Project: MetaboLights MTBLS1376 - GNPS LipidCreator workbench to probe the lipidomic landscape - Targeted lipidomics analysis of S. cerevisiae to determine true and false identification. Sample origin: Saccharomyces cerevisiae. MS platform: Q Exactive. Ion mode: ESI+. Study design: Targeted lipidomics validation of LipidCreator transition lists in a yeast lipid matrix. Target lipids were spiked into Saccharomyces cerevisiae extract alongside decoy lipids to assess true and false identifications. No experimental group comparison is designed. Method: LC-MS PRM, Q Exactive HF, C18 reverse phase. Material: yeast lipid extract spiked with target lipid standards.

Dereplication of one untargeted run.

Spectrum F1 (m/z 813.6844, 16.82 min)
(61.887, 448),(184.073, 9999) (C5H15NO4P+),(199.181, 485) (C11H23N2O+),(211.896, 2925),(211.917, 3479),(211.938, 7983),(211.950, 7309),(245.121, 569),(286.246, 448),(353.738, 514),(782.088, 545).
Call: Fragments are those of a sphingomyelin. Mass fits SM 42:2;O2, C47H93N2O6P, as [M+H]+.

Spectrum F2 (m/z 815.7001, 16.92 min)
(57.979, 458),(65.061, 448),(106.085, 443),(107.859, 501),(129.115, 450),(184.073, 9999) (C5H15NO4P+),(185.077, 652),(237.208, 420),(321.043, 489),(459.182, 429),(520.026, 456),(618.736, 584),(656.789, 440),(712.775, 1413).
Call: Level 3: SM 42:1;O2 | C47H95N2O6P | [M+H]+. Only the total of carbons and double bonds is known.

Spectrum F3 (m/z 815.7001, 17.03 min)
(70.880, 371),(102.922, 373),(159.195, 353),(184.073, 9999) (C5H15NO4P+),(185.077, 1445),(243.856, 338),(377.877, 333),(388.678, 401),(455.877, 347),(543.405, 346),(712.124, 1192).
Call: sphingomyelin; SM 42:1;O2; C47H95N2O6P; [M+H]+.

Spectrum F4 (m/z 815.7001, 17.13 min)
(67.994, 384),(77.089, 319),(184.073, 9999) (C5H15NO4P+),(185.077, 1373),(195.243, 363),(201.901, 375),(315.800, 398),(511.350, 375),(522.300, 360),(541.958, 372),(712.752, 731).
Call: SM 42:1;O2, C47H95N2O6P, [M+H]+; sphingomyelin by its class-specific fragments.

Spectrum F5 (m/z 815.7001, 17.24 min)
(65.099, 608),(88.089, 462),(122.991, 472),(152.120, 498),(184.073, 9999) (C5H15NO4P+),(185.077, 1080),(575.511, 482),(581.895, 475),(712.612, 1055),(712.681, 553).
Call: Fragments are those of a sphingomyelin. Mass fits SM 42:1;O2, C47H95N2O6P, as [M+H]+. Only the total of carbons and double bonds is known.

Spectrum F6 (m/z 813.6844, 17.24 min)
(179.974, 107),(184.073, 9999) (C5H15NO4P+),(211.860, 107),(211.891, 267),(211.909, 1433),(211.927, 550),(211.940, 1418),(211.951, 1162),(211.961, 338),(212.007, 105),(278.110, 101),(308.719, 112),(322.389, 113),(327.290, 116),(589.763, 113),(807.331, 110).
Call: Level 3: SM 42:2;O2 | C47H93N2O6P | [M+H]+.

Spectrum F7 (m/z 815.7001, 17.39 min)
(67.048, 261),(73.935, 334),(168.192, 315),(184.073, 9999) (C5H15NO4P+),(185.077, 1244),(368.267, 373),(622.632, 344),(712.666, 1528).
Call: Lipid: SM 42:1;O2 (C47H95N2O6P, [M+H]+). Only the total of carbons and double bonds is known.

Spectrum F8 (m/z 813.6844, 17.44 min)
(62.007, 153),(138.885, 113),(146.161, 120),(165.806, 117),(184.073, 9999) (C5H15NO4P+),(207.212, 112),(211.901, 2337),(211.917, 973),(211.928, 890),(211.938, 1056),(211.947, 943),(211.956, 534),(211.968, 160),(758.619, 136),(794.413, 140).
Call: Fragments are those of a sphingomyelin. Mass fits SM 42:2;O2, C47H93N2O6P, as [M+H]+.

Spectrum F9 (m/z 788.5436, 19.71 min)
(67.919, 294),(89.898, 358),(105.142, 356),(164.930, 1621),(168.828, 290),(183.875, 332),(184.073, 9999) (C5H15NO4P+),(659.380, 362),(700.066, 341),(713.014, 1795).
Call: Ion formula C42H79NO10P+; adduct and structure open. Estimated probability 0.92.

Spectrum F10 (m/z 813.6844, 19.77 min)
(142.948, 140),(184.073, 9999) (C5H15NO4P+),(185.896, 110),(194.866, 102),(211.900, 578),(211.923, 624),(211.942, 1942),(211.954, 1049),(421.438, 115),(712.925, 123),(713.284, 108).
Call: sphingomyelin; SM 42:2;O2; C47H93N2O6P; [M+H]+.

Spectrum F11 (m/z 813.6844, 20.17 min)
(64.075, 116),(109.872, 142),(109.988, 127),(184.073, 9999) (C5H15NO4P+),(206.915, 131),(211.908, 635),(211.915, 667),(211.938, 2534),(211.950, 2003),(238.797, 132),(284.137, 135),(435.978, 147),(436.172, 154),(441.256, 134),(516.330, 168),(610.997, 137).
Call: Level 3: SM 42:2;O2 | C47H93N2O6P | [M+H]+. Sum composition; the individual chains are not resolved.

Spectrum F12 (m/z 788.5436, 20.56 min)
(73.972, 559),(184.073, 9999) (C5H15NO4P+),(209.990, 482),(228.980, 611),(270.901, 519),(307.237, 519),(374.778, 482),(584.245, 454),(605.185, 442),(712.910, 2181),(773.807, 523).
Call: Ion formula C42H79NO10P+; adduct and structure open. Estimated probability 0.96.

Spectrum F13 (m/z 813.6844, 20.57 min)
(148.986, 157),(184.073, 9999) (C5H15NO4P+),(211.940, 3305),(211.953, 2066),(382.654, 175),(532.238, 154),(744.879, 176),(763.069, 153).
Call: Level 3: SM 42:2;O2 | C47H93N2O6P | [M+H]+.

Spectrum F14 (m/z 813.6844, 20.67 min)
(60.974, 207),(62.887, 209),(77.020, 222),(132.153, 255),(142.948, 326),(184.073, 9999) (C5H15NO4P+),(211.842, 222),(246.826, 198),(259.183, 226),(347.791, 265),(419.028, 245),(474.362, 240),(620.238, 216),(712.780, 1110).
Call: Level 3: SM 42:2;O2 | C47H93N2O6P | [M+H]+.

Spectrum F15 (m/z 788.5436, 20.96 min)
(65.044, 1029),(75.957, 619),(93.963, 542),(108.125, 602),(184.073, 9999) (C5H15NO4P+),(255.320, 616),(284.943, 662),(658.165, 618),(702.037, 673),(712.896, 3178).
Call: Ion formula C42H79NO10P+; adduct and structure open. Estimated probability 0.95.

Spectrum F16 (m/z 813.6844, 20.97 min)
(78.060, 225),(142.948, 359),(184.073, 9999) (C5H15NO4P+),(184.145, 210),(200.889, 217),(211.907, 395),(211.939, 5058),(211.952, 2214),(663.262, 274).
Call: Level 3: SM 42:2;O2 | C47H93N2O6P | [M+H]+. Sum composition; the individual chains are not resolved.

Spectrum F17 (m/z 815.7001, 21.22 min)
(88.890, 162),(134.890, 170),(184.073, 9999) (C5H15NO4P+),(211.905, 236),(211.915, 351),(211.941, 4128),(211.953, 1452),(258.946, 157),(275.826, 234),(382.068, 173),(556.482, 186).
Call: [M+H]+ of SM 42:1;O2, C47H95N2O6P (rule-based lipid annotation). Sum composition; the individual chains are not resolved.

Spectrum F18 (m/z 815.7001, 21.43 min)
(62.946, 227),(166.891, 238),(184.073, 9999) (C5H15NO4P+),(211.902, 5331),(211.916, 1803),(211.925, 1617),(211.935, 1433),(211.945, 1398),(211.953, 888),(211.962, 524),(306.986, 252),(722.687, 252),(726.816, 245),(729.152, 246),(811.191, 294).
Call: [M+H]+ of SM 42:1;O2, C47H95N2O6P (rule-based lipid annotation).

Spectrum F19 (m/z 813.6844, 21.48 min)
(58.950, 237),(65.085, 249),(67.881, 284),(73.916, 296),(142.948, 305),(183.913, 281),(184.073, 9999) (C5H15NO4P+),(197.081, 1042),(216.952, 271),(264.267, 294),(306.340, 276),(310.042, 296),(338.415, 260),(494.428, 354),(712.861, 1160),(766.658, 287).
Call: Lipid: SM 42:2;O2 (C47H93N2O6P, [M+H]+).

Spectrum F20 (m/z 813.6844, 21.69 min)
(65.064, 275),(111.939, 247),(129.135, 256),(184.073, 9999) (C5H15NO4P+),(216.779, 276),(272.878, 305),(284.096, 280),(416.349, 295),(421.961, 298),(608.523, 282),(624.373, 302),(648.083, 273),(712.882, 1305),(726.687, 272),(730.028, 280).
Call: [M+H]+ of SM 42:2;O2, C47H93N2O6P (rule-based lipid annotation). Only the total of carbons and double bonds is known.
